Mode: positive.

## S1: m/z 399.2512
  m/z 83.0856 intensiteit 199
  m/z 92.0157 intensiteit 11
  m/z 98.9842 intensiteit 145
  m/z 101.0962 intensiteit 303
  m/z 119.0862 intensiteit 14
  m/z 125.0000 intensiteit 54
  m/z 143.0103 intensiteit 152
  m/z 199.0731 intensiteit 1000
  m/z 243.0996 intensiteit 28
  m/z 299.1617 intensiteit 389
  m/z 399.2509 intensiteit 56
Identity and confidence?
Putatively Tri(butoxyethyl)phosphate (C18H39O7P, [M+H]+): C(C)CCOCCOP(=O)(OCCOCCCC)OCCOCCCC. (Organic acids and derivatives / Organic phosphoric acids and derivatives). RT 316 s.
Peak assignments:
  83.0856 C6H11+
  98.9842 H4O4P+
  101.0962 C6H13O+ from *CCOCCCC
  125.0000 C2H6O4P+
  143.0103 C2H8O5P+
  199.0731 C6H16O5P+
  243.0996 C8H20O6P+
  299.1617 C12H28O6P+ from *OP(=O)(OCCOCCCC)OCCOCCCC
  399.2509 C18H40O7P+ (precursor)

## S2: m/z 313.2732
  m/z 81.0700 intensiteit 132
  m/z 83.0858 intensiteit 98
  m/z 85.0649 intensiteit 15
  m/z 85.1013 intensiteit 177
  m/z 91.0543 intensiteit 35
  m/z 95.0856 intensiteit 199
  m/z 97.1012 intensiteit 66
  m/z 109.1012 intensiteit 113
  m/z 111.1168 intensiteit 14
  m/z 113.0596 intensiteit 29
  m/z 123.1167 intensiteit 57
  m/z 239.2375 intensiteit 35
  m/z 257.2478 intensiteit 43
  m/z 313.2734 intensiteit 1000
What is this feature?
The ion is C19H37O3+. Likely class: Glycerolipids. RT 317 s.
Peak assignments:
  81.0700 C6H9+
  83.0858 C6H11+
  85.0649 C5H9O+
  85.1013 C6H13+
  91.0543 C7H7+
  95.0856 C7H11+
  97.1012 C7H13+
  109.1012 C8H13+
  111.1168 C8H15+
  113.0596 C6H9O2+
  123.1167 C9H15+
  239.2375 C16H31O+ loss of C3H6O2
  257.2478 C16H33O2+ loss of C3H4O
  313.2734 C19H37O3+ (precursor)

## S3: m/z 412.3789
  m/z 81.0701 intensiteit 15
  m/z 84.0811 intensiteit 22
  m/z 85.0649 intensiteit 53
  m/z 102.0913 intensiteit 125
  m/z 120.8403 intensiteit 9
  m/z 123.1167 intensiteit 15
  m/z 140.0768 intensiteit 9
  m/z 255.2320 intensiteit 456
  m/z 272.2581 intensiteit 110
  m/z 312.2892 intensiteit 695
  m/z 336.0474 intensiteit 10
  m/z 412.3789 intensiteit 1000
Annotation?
Ion C25H50NO3+, likely [M+H]+ of C25H49NO3; structure open. Likely class: Fatty Acyls. RT 318 s.
Peak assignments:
  85.0649 C5H9O+
  102.0913 C5H12NO+
  255.2320 C16H31O2+
  272.2581 C16H34NO2+
  312.2892 C19H38NO2+
  412.3789 C25H50NO3+ (precursor)
Structure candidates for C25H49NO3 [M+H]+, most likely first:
  CCCCCCCCCCCCCC(=O)OCCN1C(C)(C)CC(O)CC1(C)C (in silico), p=0.18
  not listed, p=0.82

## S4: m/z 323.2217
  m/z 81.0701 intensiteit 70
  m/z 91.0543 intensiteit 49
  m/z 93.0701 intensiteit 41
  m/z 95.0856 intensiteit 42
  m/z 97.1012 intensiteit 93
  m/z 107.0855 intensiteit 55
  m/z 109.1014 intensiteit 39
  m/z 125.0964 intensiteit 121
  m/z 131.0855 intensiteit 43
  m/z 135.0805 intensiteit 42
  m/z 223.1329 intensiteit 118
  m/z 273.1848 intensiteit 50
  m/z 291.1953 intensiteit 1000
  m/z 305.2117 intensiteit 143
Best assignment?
The ion is C19H31O4+. RT 319 s.
Peak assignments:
  81.0701 C6H9+
  91.0543 C7H7+
  93.0701 C7H9+
  95.0856 C7H11+
  97.1012 C7H13+
  107.0855 C8H11+
  125.0964 C8H13O+
  131.0855 C10H11+
  135.0805 C9H11O+
  223.1329 C13H19O3+
  273.1848 C18H25O2+ loss of CH6O2
  291.1953 C18H27O3+ loss of CH4O
  305.2117 C19H29O3+ loss of H2O

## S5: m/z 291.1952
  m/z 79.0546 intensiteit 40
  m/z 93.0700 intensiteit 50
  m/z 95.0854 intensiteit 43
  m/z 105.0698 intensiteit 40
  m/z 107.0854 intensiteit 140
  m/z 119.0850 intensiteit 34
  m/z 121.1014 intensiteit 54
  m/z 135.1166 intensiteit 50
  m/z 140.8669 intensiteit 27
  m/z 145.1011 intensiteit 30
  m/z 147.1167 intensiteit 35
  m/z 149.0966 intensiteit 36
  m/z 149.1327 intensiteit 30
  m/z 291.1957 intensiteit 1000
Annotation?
The ion is C18H27O3+. RT 319 s.
Peak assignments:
  79.0546 C6H7+
  93.0700 C7H9+
  95.0854 C7H11+
  105.0698 C8H9+
  107.0854 C8H11+
  119.0850 C9H11+
  121.1014 C9H13+
  135.1166 C10H15+
  145.1011 C11H13+
  147.1167 C11H15+
  149.0966 C10H13O+
  149.1327 C11H17+
  291.1957 C18H27O3+ (precursor)

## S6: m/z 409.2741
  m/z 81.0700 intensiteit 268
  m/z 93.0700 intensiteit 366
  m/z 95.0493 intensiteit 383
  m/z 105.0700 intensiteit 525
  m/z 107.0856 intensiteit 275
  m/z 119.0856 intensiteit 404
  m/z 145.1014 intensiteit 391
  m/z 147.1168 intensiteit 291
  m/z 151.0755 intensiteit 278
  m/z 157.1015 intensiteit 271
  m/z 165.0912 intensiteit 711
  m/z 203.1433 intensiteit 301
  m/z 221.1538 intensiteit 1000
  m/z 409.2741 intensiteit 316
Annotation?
The ion is C27H37O3+. Likely class: Prenol lipids. RT 322 s.
Peak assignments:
  81.0700 C6H9+
  93.0700 C7H9+
  95.0493 C6H7O+
  105.0700 C8H9+
  107.0856 C8H11+
  119.0856 C9H11+
  145.1014 C11H13+
  147.1168 C11H15+
  151.0755 C9H11O2+
  157.1015 C12H13+
  165.0912 C10H13O2+
  203.1433 C14H19O+
  221.1538 C14H21O2+
  409.2741 C27H37O3+ (precursor)

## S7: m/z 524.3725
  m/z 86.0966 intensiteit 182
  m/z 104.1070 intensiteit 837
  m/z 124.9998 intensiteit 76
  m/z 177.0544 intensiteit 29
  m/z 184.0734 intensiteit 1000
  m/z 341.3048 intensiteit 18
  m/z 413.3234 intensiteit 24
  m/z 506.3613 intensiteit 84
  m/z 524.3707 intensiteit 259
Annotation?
LPC 18:0, C26H54NO7P, [M+H]+; lysophosphatidylcholine by its class-specific fragments. RT 324 s.
Peak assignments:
  86.0966 C5H12N+
  104.1070 C5H14NO+
  124.9998 C2H6O4P+
  184.0734 C5H15NO4P+
  506.3613 C26H53NO6P+ loss of H2O
  524.3707 C26H55NO7P+ (precursor)

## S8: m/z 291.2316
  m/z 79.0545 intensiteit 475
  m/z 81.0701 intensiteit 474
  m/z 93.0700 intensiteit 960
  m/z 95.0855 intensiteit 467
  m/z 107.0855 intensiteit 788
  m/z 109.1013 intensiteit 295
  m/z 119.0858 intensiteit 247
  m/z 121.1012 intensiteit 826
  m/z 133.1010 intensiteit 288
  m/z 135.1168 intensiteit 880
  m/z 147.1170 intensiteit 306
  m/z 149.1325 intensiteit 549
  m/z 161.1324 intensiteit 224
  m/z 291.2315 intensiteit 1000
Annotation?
The ion is C19H31O2+. Likely class: Fatty Acyls. RT 324 s.
Peak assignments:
  79.0545 C6H7+
  81.0701 C6H9+
  93.0700 C7H9+
  95.0855 C7H11+
  107.0855 C8H11+
  109.1013 C8H13+
  119.0858 C9H11+
  121.1012 C9H13+
  133.1010 C10H13+
  135.1168 C10H15+
  147.1170 C11H15+
  149.1325 C11H17+
  161.1324 C12H17+
  291.2315 C19H31O2+ (precursor)

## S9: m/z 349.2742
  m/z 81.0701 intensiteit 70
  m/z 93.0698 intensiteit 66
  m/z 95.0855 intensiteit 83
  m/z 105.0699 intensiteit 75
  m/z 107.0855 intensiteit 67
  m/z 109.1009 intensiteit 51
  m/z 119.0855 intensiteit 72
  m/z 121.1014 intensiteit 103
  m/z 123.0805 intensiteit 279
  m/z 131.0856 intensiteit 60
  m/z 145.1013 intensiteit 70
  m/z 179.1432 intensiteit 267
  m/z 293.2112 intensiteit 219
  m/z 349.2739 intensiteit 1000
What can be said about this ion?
Ion C22H37O3+, likely [M+H]+ of C22H36O3; structure open. RT 325 s.
Peak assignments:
  81.0701 C6H9+
  93.0698 C7H9+
  95.0855 C7H11+
  105.0699 C8H9+
  107.0855 C8H11+
  109.1009 C8H13+
  119.0855 C9H11+
  121.1014 C9H13+
  123.0805 C8H11O+
  131.0856 C10H11+
  145.1013 C11H13+
  179.1432 C12H19O+
  293.2112 C18H29O3+ loss of C4H8
  349.2739 C22H37O3+ (precursor)
Structure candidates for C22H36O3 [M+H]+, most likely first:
  12,15-Epoxy-13,14-dimethyleicosa-10,12,14-trienoic acid, CCCCCc1oc(C=CCCCCCCCCC(=O)O)c(C)c1C, p=0.20
  CC(C)=CC1(OOC(C)(C)C)C=C(C(C)(C)C)C(=O)C(C(C)(C)C)=C1, p=0.04
  not listed, p=0.76

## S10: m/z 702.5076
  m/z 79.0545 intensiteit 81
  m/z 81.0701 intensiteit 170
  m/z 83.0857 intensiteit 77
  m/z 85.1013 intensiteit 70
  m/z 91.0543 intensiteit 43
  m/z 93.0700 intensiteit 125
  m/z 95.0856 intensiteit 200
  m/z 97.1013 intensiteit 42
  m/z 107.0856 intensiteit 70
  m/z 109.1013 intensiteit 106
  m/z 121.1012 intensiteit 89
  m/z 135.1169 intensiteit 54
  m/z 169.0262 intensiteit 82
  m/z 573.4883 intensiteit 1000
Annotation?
The ion is C38H73NO8P+. Likely class: Glycerophospholipids. RT 326 s.
Peak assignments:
  79.0545 C6H7+
  81.0701 C6H9+
  83.0857 C6H11+
  85.1013 C6H13+
  91.0543 C7H7+
  93.0700 C7H9+
  95.0856 C7H11+
  97.1013 C7H13+
  107.0856 C8H11+
  109.1013 C8H13+
  121.1012 C9H13+
  135.1169 C10H15+
  169.0262 C4H10O5P+
  573.4883 C37H65O4+

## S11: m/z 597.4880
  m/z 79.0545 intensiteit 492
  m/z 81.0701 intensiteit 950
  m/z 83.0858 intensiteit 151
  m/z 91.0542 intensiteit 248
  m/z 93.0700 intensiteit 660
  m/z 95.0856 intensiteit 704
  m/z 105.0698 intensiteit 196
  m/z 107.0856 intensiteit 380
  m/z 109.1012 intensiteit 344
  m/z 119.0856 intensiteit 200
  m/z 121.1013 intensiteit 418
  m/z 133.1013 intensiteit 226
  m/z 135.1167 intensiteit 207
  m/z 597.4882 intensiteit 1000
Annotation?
The ion is C39H65O4+. Likely class: Glycerolipids. RT 329 s.
Peak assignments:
  79.0545 C6H7+
  81.0701 C6H9+
  83.0858 C6H11+
  91.0542 C7H7+
  93.0700 C7H9+
  95.0856 C7H11+
  105.0698 C8H9+
  107.0856 C8H11+
  109.1012 C8H13+
  119.0856 C9H11+
  121.1013 C9H13+
  133.1013 C10H13+
  135.1167 C10H15+
  597.4882 C39H65O4+ (precursor)

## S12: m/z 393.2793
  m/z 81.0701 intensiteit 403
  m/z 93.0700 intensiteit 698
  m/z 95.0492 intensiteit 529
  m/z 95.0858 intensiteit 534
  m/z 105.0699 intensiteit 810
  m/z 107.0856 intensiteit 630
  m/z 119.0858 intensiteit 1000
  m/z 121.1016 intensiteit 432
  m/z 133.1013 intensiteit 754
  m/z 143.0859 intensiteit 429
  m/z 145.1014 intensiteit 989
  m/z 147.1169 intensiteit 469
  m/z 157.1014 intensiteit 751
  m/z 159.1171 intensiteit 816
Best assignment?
Ion C27H37O2+, likely [M+H]+ of C27H36O2; structure open. Likely class: Prenol lipids. RT 332 s.
Peak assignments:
  81.0701 C6H9+
  93.0700 C7H9+
  95.0492 C6H7O+
  95.0858 C7H11+
  105.0699 C8H9+
  107.0856 C8H11+
  119.0858 C9H11+
  121.1016 C9H13+
  133.1013 C10H13+
  143.0859 C11H11+
  145.1014 C11H13+
  147.1169 C11H15+
  157.1014 C12H13+
  159.1171 C12H15+
Structure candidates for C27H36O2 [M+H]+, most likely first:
  3-hydroxy-10'-apo-alpha-carotenal, CC(C=CC=O)=CC=CC=C(C)C=CC=C(C)C=CC1C(C)=CC(O)CC1(C)C, p=0.37
  not listed, p=0.63

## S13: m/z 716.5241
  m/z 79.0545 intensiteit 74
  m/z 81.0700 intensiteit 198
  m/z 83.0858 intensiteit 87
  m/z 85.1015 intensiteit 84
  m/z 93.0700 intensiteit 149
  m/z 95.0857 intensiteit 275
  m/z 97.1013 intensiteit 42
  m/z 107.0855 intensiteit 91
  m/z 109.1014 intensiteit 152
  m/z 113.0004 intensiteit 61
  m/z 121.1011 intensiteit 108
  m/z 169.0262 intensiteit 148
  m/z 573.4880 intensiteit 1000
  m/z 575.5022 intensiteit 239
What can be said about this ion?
The ion is C39H75NO8P+. Likely class: Glycerophospholipids. RT 334 s.
Peak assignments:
  79.0545 C6H7+
  81.0700 C6H9+
  83.0858 C6H11+
  85.1015 C6H13+
  93.0700 C7H9+
  95.0857 C7H11+
  97.1013 C7H13+
  107.0855 C8H11+
  109.1014 C8H13+
  113.0004 CH6O4P+
  121.1011 C9H13+
  169.0262 C4H10O5P+
  573.4880 C37H65O4+
  575.5022 C37H67O4+

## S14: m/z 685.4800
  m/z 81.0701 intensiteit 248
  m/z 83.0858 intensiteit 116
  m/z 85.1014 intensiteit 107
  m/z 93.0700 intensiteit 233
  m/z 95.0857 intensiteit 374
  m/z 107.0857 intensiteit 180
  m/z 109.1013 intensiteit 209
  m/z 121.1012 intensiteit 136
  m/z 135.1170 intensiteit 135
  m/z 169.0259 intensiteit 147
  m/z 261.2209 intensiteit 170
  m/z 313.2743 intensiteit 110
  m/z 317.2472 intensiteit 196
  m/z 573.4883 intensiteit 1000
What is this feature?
Ion C38H70O8P+, likely [M+H]+ of C38H69O8P; structure open. Likely class: Glycerophospholipids. RT 335 s.
Peak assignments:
  81.0701 C6H9+
  83.0858 C6H11+
  85.1014 C6H13+
  93.0700 C7H9+
  95.0857 C7H11+
  107.0857 C8H11+
  109.1013 C8H13+
  121.1012 C9H13+
  135.1170 C10H15+
  169.0259 C4H10O5P+
  261.2209 C18H29O+
  313.2743 C19H37O3+
  317.2472 C21H33O2+
  573.4883 C37H65O4+
Structure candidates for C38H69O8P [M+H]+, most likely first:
  CCC=CCC=CCC=CCCCCCCCC(=O)OC(COC(=O)CCCCCCCCCCCCCCC)COP(=O)(O)OC, p=0.30
  CCC=CCC=CCC=CCCCCCCCC(=O)OCC(COP(=O)(O)OC)OC(=O)CCCCCCCCCCCCCCC (in silico), p=0.05
  not listed, p=0.65

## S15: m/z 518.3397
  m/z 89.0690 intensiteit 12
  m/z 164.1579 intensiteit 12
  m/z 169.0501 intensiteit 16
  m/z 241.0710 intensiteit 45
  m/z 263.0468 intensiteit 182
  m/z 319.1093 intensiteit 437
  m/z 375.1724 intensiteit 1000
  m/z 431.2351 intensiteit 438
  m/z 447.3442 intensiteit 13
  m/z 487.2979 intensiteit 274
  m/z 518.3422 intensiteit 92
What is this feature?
No confident match or formula. RT 337 s.

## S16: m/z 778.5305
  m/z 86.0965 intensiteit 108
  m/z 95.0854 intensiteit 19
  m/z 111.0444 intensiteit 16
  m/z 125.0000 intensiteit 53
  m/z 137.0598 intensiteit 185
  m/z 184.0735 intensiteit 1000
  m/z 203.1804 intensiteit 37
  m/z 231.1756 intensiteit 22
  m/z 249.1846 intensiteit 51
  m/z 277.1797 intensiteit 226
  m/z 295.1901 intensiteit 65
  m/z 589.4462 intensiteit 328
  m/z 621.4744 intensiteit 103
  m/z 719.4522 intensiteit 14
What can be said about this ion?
No annotation. RT 337 s.

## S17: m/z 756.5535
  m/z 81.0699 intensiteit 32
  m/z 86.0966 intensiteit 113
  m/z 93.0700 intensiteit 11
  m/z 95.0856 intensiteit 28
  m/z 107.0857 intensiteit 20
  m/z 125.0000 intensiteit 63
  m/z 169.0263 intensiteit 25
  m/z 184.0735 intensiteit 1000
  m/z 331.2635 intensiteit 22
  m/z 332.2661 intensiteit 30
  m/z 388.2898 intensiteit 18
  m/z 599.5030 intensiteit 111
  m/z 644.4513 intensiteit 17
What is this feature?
phosphatidylcholine; PC 34:3; C42H78NO8P; [M+H]+. RT 341 s.
Peak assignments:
  86.0966 C5H12N+
  125.0000 C2H6O4P+
  184.0735 C5H15NO4P+
  599.5030 C39H67O4+

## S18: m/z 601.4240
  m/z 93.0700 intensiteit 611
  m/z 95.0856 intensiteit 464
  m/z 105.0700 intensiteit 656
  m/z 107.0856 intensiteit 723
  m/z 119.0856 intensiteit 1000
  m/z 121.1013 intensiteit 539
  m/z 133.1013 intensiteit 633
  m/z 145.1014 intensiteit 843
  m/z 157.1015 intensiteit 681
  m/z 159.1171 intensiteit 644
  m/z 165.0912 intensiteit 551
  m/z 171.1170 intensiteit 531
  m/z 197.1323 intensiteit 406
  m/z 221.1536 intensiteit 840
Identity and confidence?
The ion is C40H57O4+. Likely class: Prenol lipids. RT 341 s.
Peak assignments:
  93.0700 C7H9+
  95.0856 C7H11+
  105.0700 C8H9+
  107.0856 C8H11+
  119.0856 C9H11+
  121.1013 C9H13+
  133.1013 C10H13+
  145.1014 C11H13+
  157.1015 C12H13+
  159.1171 C12H15+
  165.0912 C10H13O2+
  171.1170 C13H15+
  197.1323 C15H17+
  221.1536 C14H21O2+

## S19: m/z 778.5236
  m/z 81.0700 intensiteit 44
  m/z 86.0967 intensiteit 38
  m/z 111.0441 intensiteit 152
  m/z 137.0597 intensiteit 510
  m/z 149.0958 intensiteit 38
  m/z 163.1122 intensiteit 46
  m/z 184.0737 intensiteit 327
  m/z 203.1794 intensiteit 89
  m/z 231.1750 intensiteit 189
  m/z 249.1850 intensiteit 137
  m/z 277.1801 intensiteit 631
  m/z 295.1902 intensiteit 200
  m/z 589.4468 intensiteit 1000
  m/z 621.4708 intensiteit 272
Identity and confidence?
Not annotated. RT 342 s.

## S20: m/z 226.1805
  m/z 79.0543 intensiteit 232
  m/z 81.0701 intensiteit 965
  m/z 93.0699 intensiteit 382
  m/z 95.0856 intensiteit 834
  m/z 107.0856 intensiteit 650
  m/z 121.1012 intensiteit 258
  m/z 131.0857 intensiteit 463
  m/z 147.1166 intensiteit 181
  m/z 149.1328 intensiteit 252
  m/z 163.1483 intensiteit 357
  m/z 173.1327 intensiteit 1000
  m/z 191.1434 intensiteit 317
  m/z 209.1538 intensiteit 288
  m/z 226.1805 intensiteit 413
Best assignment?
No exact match. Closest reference: Brassylic acid, O=C(O)CCCCCCCCCCCC(=O)O ([M+H-H2O]+ 227.1642), shifted by -0.9840 (+HN -O). 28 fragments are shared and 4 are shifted. Ion formula C13H24NO2+. Likely change: O replaced by NH (such as acid to amide). Treat the relationship as a lead only. RT 346 s.
Peak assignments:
  79.0543 C6H7+
  81.0701 C6H9+
  93.0699 C7H9+
  95.0856 C7H11+
  107.0856 C8H11+
  121.1012 C9H13+
  131.0857 C10H11+ loss of C3H13NO2
  147.1166 C11H15+ loss of C2H9NO2
  149.1328 C11H17+ loss of C2H7NO2
  163.1483 C12H19+ loss of CH5NO2
  173.1327 C13H17+ loss of 2 H2O + NH3
  191.1434 C13H19O+ loss of H2O + NH3
  209.1538 C13H21O2+ loss of NH3
  226.1805 C13H24NO2+ (precursor)

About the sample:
Source: Cucumis melo
Mass spectrometer: q-exactive
Sample: material: stem; time: 45 days plant; treatment: untreated seeds (control)
Study: Bacterized plants 2 - control and 3610
Accession: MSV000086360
